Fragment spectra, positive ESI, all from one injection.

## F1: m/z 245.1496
[97.0649,134] [C6H9O+] [100.0757,503] [C5H10NO+] [101.0598,95] [C5H9O2+] [111.0440,122] [C6H7O2+] [114.0913,1000] [C6H12NO+] [125.0595,148] [C7H9O2+] [151.0749,114] [C9H11O2+ (loss of C2H10N2O2)] [169.0860,184] [C9H13O3+ (loss of C2H8N2O)]
[203.0230,128] [204.9271,110] [210.1121,158] [C11H16NO3+ (loss of H2O + NH3)] [227.1397,289] [C11H19N2O3+ (loss of H2O)] [228.1228,266] [C11H18NO4+ (loss of NH3)] [228.1593,159]
Ion formula C11H21N2O4+; adduct and structure open. Confidence 0.99. RT = 42 s

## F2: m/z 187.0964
[67.0543,385] [C5H7+] [81.0698,661] [C6H9+] [95.0854,292] [C7H11+ (loss of C2H4O4)] [99.0804,396] [C6H11O+ (loss of C3H4O3)] [109.0647,335] [C7H9O+ (loss of C2H6O3)] [114.0913,279] [123.0803,832] [C8H11O+ (loss of CH2O2 + H2O)] [126.0912,334]
[127.0752,409] [C7H11O2+ (loss of C2H4O2)] [141.0909,1000] [C8H13O2+ (loss of CH2O2)] [151.0752,367] [C9H11O2+ (loss of 2 H2O)] [153.0306,274] [169.0857,459] [C9H13O3+ (loss of H2O)] [187.0966,397] [C9H15O4+ precursor]
C9H15O4+; most likely C9H14O4 as [M+H]+. No structure assigned. Confidence 0.90. RT = 45 s

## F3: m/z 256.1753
[57.0701,16] [87.0441,17] [89.0596,1000] [C4H9O2+ (*CCOCCO)] [90.0629,22] [107.0703,36] [133.0858,650] [C6H13O3+ (*CCOCCOCCO)] [134.0892,20] [140.0681,20]
[151.0964,67] [C6H15O4+ (*OCCOCCOCCO)] [177.1120,101] [C8H17O4+ (*CCOCCOCCOCCO)] [195.1228,40] [197.1033,38] [239.1487,802] [C10H23O6+ (loss of NH3)] [240.1519,44]
pentaethylene glycol, OCCOCCOCCOCCOCCO; C10H22O6, [M+NH4]+. No standard was run. Class: Organooxygen compounds. Confidence 0.91. RT = 46 s.
Structure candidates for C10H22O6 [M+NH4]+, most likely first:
  0.91 pentaethylene glycol, OCCOCCOCCOCCOCCO
  0.09 none of these

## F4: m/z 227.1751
[69.0699,18] [C5H9+] [85.0647,13] [C5H9O+] [96.0807,136] [C6H10N+] [97.0647,11] [C6H9O+] [100.1120,24] [C6H14N+] [109.1011,11] [C8H13+] [113.1072,26] [C6H13N2+] [114.0912,108] [C6H12NO+]
[163.9400,20] [167.0697,13] [181.9505,17] [209.1649,200] [C12H21N2O+ (loss of H2O)] [210.1679,14] [227.1751,1000] [C12H23N2O2+ precursor]
Ion formula C12H23N2O2+; adduct and structure open. Confidence 0.99. RT = 46 s

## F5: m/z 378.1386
[85.0285,119] [C4H5O2+] [95.0491,55] [C6H7O+] [97.0283,30] [123.0439,159] [C7H7O2+] [140.0468,516] [C7H8O3+•] [141.0503,23] [145.0492,30] [155.0701,679] [C8H11O3+]
[156.0736,22] [180.0865,30] [181.0490,102] [C9H9O4+] [199.0600,1000] [C9H11O5+] [261.1311,51] [337.1035,78]
Glucosyringic acid, COc1cc(C(=O)O)cc(OC)c1OC1OC(CO)C(O)C(O)C1O or a close isomer (C15H20O10, [M+NH4]+). Class: Tannins. Confidence 0.94. RT = 47 s.
Structure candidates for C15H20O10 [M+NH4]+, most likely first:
  0.40 Glucosyringic acid, COc1cc(C(=O)O)cc(OC)c1OC1OC(CO)C(O)C(O)C1O
  0.12 Benzoic acid + 1O, 2MeO, O-Hex, COc1cc(C(=O)OC2OC(CO)C(O)C(O)C2O)cc(OC)c1O
  0.48 none of these

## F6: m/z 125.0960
[55.0181,55] [C3H3O+ (loss of C5H10)] [55.0545,157] [C4H7+ (loss of C4H6O)] [69.0336,147] [C4H5O+ (loss of C4H8)] [69.0699,55] [C5H9+ (loss of C3H4O)] [79.0542,188] [C6H7+ (loss of C2H6O)] [80.0494,61] [81.0698,169] [C6H9+ (loss of C2H4O)] [83.0491,418] [C5H7O+ (loss of C3H6)]
[83.0854,55] [C6H11+ (loss of C2H2O)] [84.9597,152] [97.0285,79] [97.0647,191] [C6H9O+ (loss of C2H4)] [107.0854,640] [C8H11+ (loss of H2O)] [125.0961,1000] [C8H13O+ precursor]
Ion formula C8H13O+; adduct and structure open. May be an in-source fragment. Confidence 1.00. RT = 48 s

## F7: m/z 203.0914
[55.0545,169] [C4H7+] [57.0338,183] [C3H5O+] [83.0491,241] [C5H7O+] [101.0597,768] [C5H9O2+] [111.0440,1000] [C6H7O2+ (loss of C3H8O3)] [112.0472,31] [123.0803,76] [C8H11O+ (loss of CH4O4)] [129.0545,821] [C6H9O3+ (loss of C3H6O2)]
[139.0753,45] [C8H11O2+ (loss of CH2O2 + H2O)] [139.9820,39] [147.0650,299] [C6H11O4+ (loss of C3H4O)] [157.0858,59] [C8H13O3+ (loss of CH2O2)] [185.0806,34] [203.0912,893] [C9H15O5+ precursor]
Ion formula C9H15O5+; adduct and structure open. Confidence 1.00. RT = 48 s

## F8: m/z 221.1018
[55.0545,177] [C4H7+] [57.0338,76] [C3H5O+] [83.0491,196] [C5H7O+] [101.0597,1000] [C5H9O2+] [111.0440,865] [C6H7O2+] [123.0804,53] [C8H11O+ (loss of CH6O5)] [129.0545,850] [C6H9O3+ (loss of C3H8O3)] [147.0651,539] [C6H11O4+ (loss of C3H6O2)]
[157.9739,45] [174.9849,61] [181.0721,37] [185.0807,49] [C9H13O4+ (loss of 2 H2O)] [198.0013,65] [203.0913,792] [C9H15O5+ (loss of H2O)]
Ion formula C9H17O6+; adduct and structure open. Confidence 1.00. RT = 49 s

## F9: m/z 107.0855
[53.0389,21] [60.0446,11] [65.0387,50] [C5H5+ (loss of C3H6)] [67.0543,57] [C5H7+ (loss of C3H4)] [79.0542,709] [C6H7+ (loss of C2H4)] [80.0495,45] [80.0574,30] [88.0756,28]
[91.0541,776] [C7H7+ (loss of CH4)] [92.0574,26] [92.0620,23] [95.0490,50] [105.0698,356] [107.0854,1000] [C8H11+ precursor]
Ion formula C8H11+; adduct and structure open. May be an in-source fragment. Confidence 1.00. RT = 50 s

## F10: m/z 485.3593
[81.0705,24] [84.0809,24] [85.0645,22] [102.0913,787] [C5H12NO+] [123.1168,31] [C9H15+] [128.1066,33] [C7H14NO+] [153.0153,23] [184.1694,369] [C11H22NO+]
[202.1076,53] [C9H16NO4+] [302.1952,88] [C15H28NO5+] [385.2695,87] [C20H37N2O5+] [424.8313,28] [455.1307,22] [485.3581,1000] [C26H49N2O6+ precursor]
C26H49N2O6+; most likely C26H48N2O6 as [M+H]+. No structure assigned. Class: Piperidines. Confidence 0.98. RT = 54 s.
Structure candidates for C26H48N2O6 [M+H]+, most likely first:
  0.49 CC1(C)CC(OC(=O)CCC(=O)OC2CC(C)(C)N(CCO)C(C)(C)C2)CC(C)(C)N1CCO
  0.05 CCON1C(C)(C)CC(OC(=O)CCC(=O)OC2CC(C)(C)N(OCC)C(C)(C)C2)CC1(C)C
  0.46 none of these

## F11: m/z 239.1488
[59.0494,36] [89.0596,1000] [C4H9O2+] [95.0490,26] [105.0335,114] [C7H5O+] [107.0703,36] [133.0859,435] [C6H13O3+] [151.0963,41] [C6H15O4+ (loss of C4H8O2)] [163.0752,85]
[177.1122,47] [C8H17O4+ (loss of C2H6O2)] [179.0687,25] [195.1228,77] [C8H19O5+ (loss of C2H4O)] [203.0912,37] [216.0114,28] [239.1487,147] [C10H23O6+ precursor]
Ion formula C10H23O6+; adduct and structure open. Class: Organooxygen compounds. May be an in-source fragment. Confidence 1.00. RT = 57 s

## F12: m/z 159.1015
[55.9347,77] [81.0699,112] [C6H9+ (loss of C2H6O3)] [95.0855,152] [C7H11+ (loss of CH2O2 + H2O)] [97.0648,1000] [C6H9O+ (loss of C2H6O2)] [98.0681,52] [99.0804,97] [C6H11O+ (loss of C2H4O2)] [113.9637,164] [114.0914,47]
[123.0803,98] [C8H11O+ (loss of 2 H2O)] [128.9507,83] [131.9742,111] [141.0909,615] [C8H13O2+ (loss of H2O)] [146.9613,86] [153.9558,49]
C8H15O3+; most likely C8H14O3 as [M+H]+. No structure assigned. Confidence 0.92. RT = 57 s

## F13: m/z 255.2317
[57.0701,412] [C4H9+] [69.0700,409] [C5H9+] [71.0856,558] [C5H11+] [81.0699,550] [C6H9+] [83.0854,398] [C6H11+] [89.0597,1000] [95.0853,543] [C7H11+] [97.1012,345] [C7H13+]
[107.0857,395] [C8H11+] [109.1012,369] [C8H13+] [121.1015,391] [C9H13+] [133.0858,527] [237.1099,374] [239.1484,925]
Ion formula C16H31O2+; adduct and structure open. Confidence 1.00. RT = 62 s

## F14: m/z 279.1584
[57.0702,146] [C4H9+] [71.0858,81] [C5H11+] [81.0701,74] [C6H9+] [86.0599,279] [87.0439,263] [C4H7O2+] [89.0598,88] [95.0858,94] [C7H11+] [149.0233,1000] [C8H5O3+]
[167.0340,68] [C8H7O4+] [211.0767,75] [214.9646,103] [219.0581,87] [225.0911,102] [232.9759,74]
Ion formula C16H23O4+; adduct and structure open. Class: Benzene and substituted derivatives. Confidence 0.98. RT = 64 s.
Structure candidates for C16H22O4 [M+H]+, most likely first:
  0.10 Octyl hydrogen phthalate, CCCCCCCCOC(=O)c1ccccc1C(=O)O
  0.06 Diisobutyl phthalate, CC(C)COC(=O)c1ccccc1C(=O)OCC(C)C
  0.06 MEHP, CCCCC(CC)COC(=O)c1ccccc1C(=O)O
  0.78 none of these

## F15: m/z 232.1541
[60.0447,193] [72.0807,1000] [81.0700,157] [C6H9+] [95.0856,91] [C7H11+] [97.0646,91] [C6H9O+] [111.0804,221] [C7H11O+] [113.0594,89] [C6H9O2+] [127.0752,154] [C7H11O2+]
[167.9504,382] [173.0958,133] [174.1278,182] [197.0804,180] [208.9547,141] [215.0902,144]
Ion formula C11H22NO4+; adduct and structure open. Confidence 0.93. RT = 65 s

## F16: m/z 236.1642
[87.0440,127] [C4H7O2+] [91.0541,538] [C7H7+] [101.0597,67] [C5H9O2+] [113.0595,58] [C6H9O2+] [144.1018,175] [C7H14NO2+ (loss of C7H8)] [184.9689,63] [190.9510,52] [194.9426,78]
[195.0627,245] [212.9641,350] [213.9223,59] [213.9683,52] [217.9592,82] [236.1643,1000] [C14H22NO2+ precursor]
Ion formula C14H22NO2+; adduct and structure open. Confidence 0.93. RT = 67 s

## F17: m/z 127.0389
[53.0388,18] [C4H5+ (loss of C2H2O3)] [71.0492,36] [C4H7O+ (loss of C2O2)] [81.0335,68] [C5H5O+ (loss of CH2O2)] [81.0699,119] [82.0651,46] [83.0491,36] [C5H7O+ (loss of CO2)] [85.0284,43] [C4H5O2+ (loss of C2H2O)] [85.0647,45]
[99.0441,22] [C5H7O2+ (loss of CO)] [100.0756,22] [109.0284,191] [C6H5O2+ (loss of H2O)] [109.0647,39] [109.1012,19] [127.0389,1000] [C6H7O3+ precursor]
Ion formula C6H7O3+; adduct and structure open. Confidence 1.00. RT = 67 s

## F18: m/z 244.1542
[81.0699,226] [C6H9+] [85.0649,183] [C5H9O+] [95.0491,264] [C6H7O+] [95.0857,246] [C7H11+] [99.0438,156] [C5H7O2+] [102.0914,306] [109.0648,179] [C7H9O+] [113.0596,276] [C6H9O2+]
[114.0913,1000] [123.0800,220] [C8H11O+] [123.1166,161] [C9H15+] [148.9770,177] [225.9958,417] [226.1798,225]
Ion formula C12H22NO4+; adduct and structure open. Confidence 1.00. RT = 69 s

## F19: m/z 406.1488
[87.0442,29] [104.0704,308] [C4H10NO2+] [123.0439,92] [C7H7O2+] [139.0387,75] [C7H7O3+] [147.0436,28] [151.0389,406] [C8H7O3+] [165.0546,65] [C9H9O3+] [181.0494,80] [C9H9O4+]
[193.0497,30] [285.0742,33] [303.0862,1000] [C16H15O6+] [304.0888,111] [341.9444,21] [365.8420,23]
C20H24NO8+; most likely C20H23NO8 as [M+H]+. No structure assigned. Class: Flavonoids. Confidence 0.95. RT = 73 s.
Structure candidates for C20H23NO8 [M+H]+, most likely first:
  0.20 O=C(O)CCCNCc1c(O)cc(O)c2c1OC(c1ccc(O)c(O)c1)C(O)C2 (in silico)
  0.80 none of these

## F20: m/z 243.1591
[55.0546,490] [C4H7+] [57.0702,1000] [C4H9+] [81.0698,328] [C6H9+] [83.0854,449] [C6H11+] [95.0491,502] [C6H7O+] [95.0854,349] [C7H11+] [98.9842,533] [101.0962,551] [C6H13O+]
[102.0915,834] [113.0598,378] [C6H9O2+] [114.0913,736] [123.0804,391] [C8H11O+] [139.9819,341] [143.0100,550]
C13H23O4+; most likely C13H22O4 as [M+H]+. No structure assigned. Confidence 0.97. RT = 75 s

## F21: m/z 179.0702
[55.0182,310] [C3H3O+] [56.9651,501] [58.0654,213] [73.0284,264] [C3H5O2+] [91.0542,157] [C7H7+ (loss of C3H4O3)] [97.9913,226] [105.0698,132] [C8H9+ (loss of C2H2O3)] [116.0018,316]
[119.0491,689] [C8H7O+ (loss of C2H4O2)] [133.0647,192] [C9H9O+ (loss of CH2O2)] [147.0439,1000] [C9H7O2+ (loss of CH4O)] [155.9747,306] [161.0596,566] [C10H9O2+ (loss of H2O)] [179.0691,836] [C10H11O3+ precursor]
C10H11O3+; most likely C10H10O3 as [M+H]+. No structure assigned. Confidence 0.96. RT = 75 s.
Structure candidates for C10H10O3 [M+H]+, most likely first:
  0.16 Coniferyl aldehyde, COc1cc(C=CC=O)ccc1O
  0.05 3-(3-hydroxy-4-methoxyphenyl)prop-2-enal, COc1ccc(C=CC=O)cc1O
  0.05 Methyl 4-hydroxycinnamate, COC(=O)C=Cc1ccc(O)cc1
  0.74 none of these

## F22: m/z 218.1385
[99.0441,197] [C5H7O2+] [100.1118,39] [123.0804,46] [C8H11O+ (loss of C2H9NO3)] [127.0752,49] [C7H11O2+ (loss of C3H9NO2)] [128.9508,48] [146.9611,43] [155.1065,98] [C9H15O2+ (loss of CH5NO2)] [165.0909,181] [C10H13O2+ (loss of 2 H2O + NH3)]
[176.9714,161] [183.1015,1000] [C10H15O3+ (loss of H2O + NH3)] [184.1048,59] [194.9435,394] [194.9820,105] [199.9964,46]
C10H20NO4+; most likely C10H16O4 as [M+NH4]+. No structure assigned. Confidence 0.99. RT = 79 s

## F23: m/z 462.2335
[85.0284,50] [C4H5O2+] [135.0803,132] [C9H11O+] [161.0961,45] [C11H13O+] [173.1322,40] [C13H17+] [175.0758,170] [C11H11O2+] [175.1122,75] [C12H15O+] [187.1110,73] [C13H15O+] [201.1273,70] [C14H17O+]
[203.1063,159] [C13H15O2+] [217.1225,139] [C14H17O2+] [229.1210,73] [247.1326,500] [C15H19O3+] [265.1433,1000] [C15H21O4+] [416.0173,40]
C21H36NO10+; most likely C21H32O10 as [M+NH4]+. No structure assigned. Class: Prenol lipids. Confidence 0.96. RT = 83 s.
Structure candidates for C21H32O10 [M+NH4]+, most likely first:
  0.27 dihydrophaseic acid 4-O-glucoside, CC(C=CC1(O)C2(C)COC1(C)CC(OC1OC(CO)C(O)C(O)C1O)C2)=CC(=O)O
  0.05 CC1C2(OC3OC(CO)C(O)C(O)C3O)CC34CC(=O)OC3(CC(O)C4C)C1(C)CO2
  0.68 none of these

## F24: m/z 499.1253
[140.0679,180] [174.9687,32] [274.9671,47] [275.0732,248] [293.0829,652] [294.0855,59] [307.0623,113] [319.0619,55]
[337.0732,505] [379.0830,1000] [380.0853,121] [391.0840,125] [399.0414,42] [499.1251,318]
Unknown. RT = 84 s

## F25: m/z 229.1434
[81.0699,793] [C6H9+] [95.0856,1000] [C7H11+] [99.0438,801] [C5H7O2+] [100.1121,887] [101.1154,637] [105.0698,575] [C8H9+] [109.1012,749] [C8H13+] [123.0804,732] [C8H11O+]
[151.0752,733] [C9H11O2+ (loss of C3H10O2)] [165.0910,533] [C10H13O2+ (loss of C2H8O2)] [167.0707,728] [C9H11O3+ (loss of C3H10O)] [169.0854,664] [C9H13O3+ (loss of C3H8O)] [183.1013,527] [C10H15O3+ (loss of C2H6O)] [193.0859,512]
C12H21O4+; most likely C12H20O4 as [M+H]+. No structure assigned. Confidence 0.97. RT = 88 s

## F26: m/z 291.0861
[123.0439,502] [C7H7O2+] [124.0472,21] [139.0388,1000] [C7H7O3+] [140.0422,46] [147.0439,163] [C9H7O2+] [151.0388,29] [C8H7O3+] [161.0595,38] [C10H9O2+] [163.0389,16] [C9H7O3+]
[165.0545,191] [C9H9O3+] [169.0494,23] [C8H9O4+] [179.0701,30] [C10H11O3+] [207.0651,104] [C11H11O4+ (loss of C4H4O2)] [249.0754,19] [C13H13O5+ (loss of C2H2O)] [291.0860,97] [C15H15O6+ precursor]
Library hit: epicatechin; C15H14O6; [M+H]+; Oc1cc(O)c2c(c1)OC(c1ccc(O)c(O)c1)C(O)C2. Ambiguous: 3`,4,4`,5,7-Pentahydroxyflavan (Oc1cc(O)c2c(c1)OC(c1ccc(O)c(O)c1)CC2O) fits too. Class: Phenylpropanoids and polyketides > Flavonoids. RT = 91 s

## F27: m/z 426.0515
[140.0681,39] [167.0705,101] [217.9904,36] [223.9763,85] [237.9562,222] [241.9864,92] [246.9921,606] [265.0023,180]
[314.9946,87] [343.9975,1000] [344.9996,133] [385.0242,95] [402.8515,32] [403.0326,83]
No confident match or formula. RT = 93 s

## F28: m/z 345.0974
[87.0440,384] [C4H7O2+] [89.0597,588] [C4H9O2+] [123.0439,478] [C7H7O2+] [133.0860,328] [147.0442,226] [C9H7O2+] [163.0390,197] [C9H7O3+] [163.0752,242] [C10H11O2+] [164.0789,299]
[165.0544,459] [C9H9O3+] [193.0495,1000] [C10H9O4+] [211.0747,292] [C14H11O2+] [283.1755,317] [313.1068,188] [327.0867,193] [C18H15O6+ (loss of H2O)]
C18H17O7+; most likely C18H16O7 as [M+H]+. No structure assigned. Confidence 0.95. RT = 93 s

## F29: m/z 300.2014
[87.0439,20] [89.0596,1000] [C4H9O2+ (*CCOCCO)] [90.0629,24] [107.0703,42] [C4H11O3+ (*OCCOCCO)] [133.0858,600] [C6H13O3+ (*CCOCCOCCO)] [134.0892,24] [151.0963,17] [177.1120,199]
[195.1225,39] [230.9949,14] [239.1487,32] [259.9974,16] [283.1748,677] [C12H27O7+ (loss of NH3)] [284.1782,49]
Hexaethylene glycol, OCCOCCOCCOCCOCCOCCO; C12H26O7, [M+NH4]+. No standard was run. Class: Organooxygen compounds. Confidence 0.94. RT = 96 s.
Structure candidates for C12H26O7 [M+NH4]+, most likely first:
  0.94 Hexaethylene glycol, OCCOCCOCCOCCOCCOCCO
  0.06 none of these

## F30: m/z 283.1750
[87.0439,27] [C4H7O2+] [89.0596,1000] [C4H9O2+ (*CCOCCO)] [90.0630,18] [95.0854,15] [99.0441,19] [107.0702,36] [133.0858,477] [C6H13O3+ (*CCOCCOCCO)] [134.0891,16]
[177.1120,118] [C8H17O4+ (*CCOCCOCCOCCO)] [195.1227,23] [C8H19O5+ (*OCCOCCOCCOCCO)] [225.1098,32] [239.1488,51] [C10H23O6+ (loss of C2H4O)] [265.1422,32] [283.1759,76] [C12H27O7+ precursor]
Putatively Hexaethylene glycol (C12H26O7, [M+H]+): C(COCCOCCO)OCCOCCOCCO. (Organooxygen compounds) Co-elutes with F29, which gives this ion as a fragment: possibly formed in the source. RT = 98 s

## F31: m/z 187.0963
[81.0698,402] [C6H9+] [87.0440,492] [C4H7O2+] [88.0214,358] [95.0854,321] [C7H11+ (loss of C2H4O4)] [115.0389,327] [C5H7O3+ (loss of C4H8O)] [123.0803,1000] [C8H11O+ (loss of CH2O2 + H2O)] [123.1168,179] [127.0388,275] [C6H7O3+ (loss of C3H8O)]
[127.0753,195] [C7H11O2+ (loss of C2H4O2)] [141.0908,366] [C8H13O2+ (loss of CH2O2)] [151.0751,341] [C9H11O2+ (loss of 2 H2O)] [155.0337,655] [169.0856,255] [C9H13O3+ (loss of H2O)] [187.0969,279] [C9H15O4+ precursor]
C9H15O4+; most likely C9H14O4 as [M+H]+. No structure assigned. Confidence 0.90. RT = 99 s

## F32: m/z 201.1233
[56.0497,57] [C3H6N+] [81.0699,40] [C6H9+] [95.0855,297] [C7H11+] [97.1012,156] [C7H13+] [122.0964,34] [123.0804,190] [C8H11O+ (loss of CH6N2O2)] [131.9742,84] [140.1069,1000] [C8H14NO+ (loss of CH3NO2)]
[141.1105,44] [149.9847,50] [156.1382,36] [158.1174,338] [C8H16NO2+ (loss of HNCO)] [159.9695,70] [177.9798,67]
Ion formula C9H17N2O3+; adduct and structure open. Confidence 1.00. RT = 100 s

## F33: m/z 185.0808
[84.9597,162] [102.9702,49] [110.0361,26] [117.9797,19] [120.9807,30] [125.0596,300] [C7H9O2+ (loss of C2H4O2)] [139.0390,20] [C7H7O3+ (loss of C2H6O)] [143.9967,62]
[153.0545,1000] [C8H9O3+ (loss of CH4O)] [154.0624,256] [C8H10O3+•] [162.0071,27] [167.1068,22] [170.0572,72] [185.0808,556] [C9H13O4+ precursor]
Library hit: 3,4,5-Trimethoxyphenol; C9H12O4; [M+H]+; COc1cc(O)cc(OC)c1OC. (Phenols). RT = 109 s

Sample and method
Instrument: Q Exactive
Run type: pooled QC
Method: C18 positive ESI Q Exactive Plus
Data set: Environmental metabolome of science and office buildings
